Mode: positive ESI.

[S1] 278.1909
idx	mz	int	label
1	84.081	8	C5H10N+
2	91.054	42	C7H7+ benzyl/tropylium
3	105.070	29	C8H9+
4	117.070	27	C9H9+
5	155.086	10	C12H11+
6	178.078	7
7	191.085	17	C15H11+
8	201.047	5
9	218.108	10
10	219.059	6
11	233.133	25	C18H17+
12	278.190	100	C20H24N+ (precursor)
What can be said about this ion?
Amitriptyline, C20H23N, [M+H]+, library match (level 2). SMILES CN(C)CCC=C1c2ccccc2CCc2ccccc21. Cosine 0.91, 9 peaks. Eluted at 115 s.

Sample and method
Organism or sample type: Mus musculus
Instrument: Q Exactive
Study: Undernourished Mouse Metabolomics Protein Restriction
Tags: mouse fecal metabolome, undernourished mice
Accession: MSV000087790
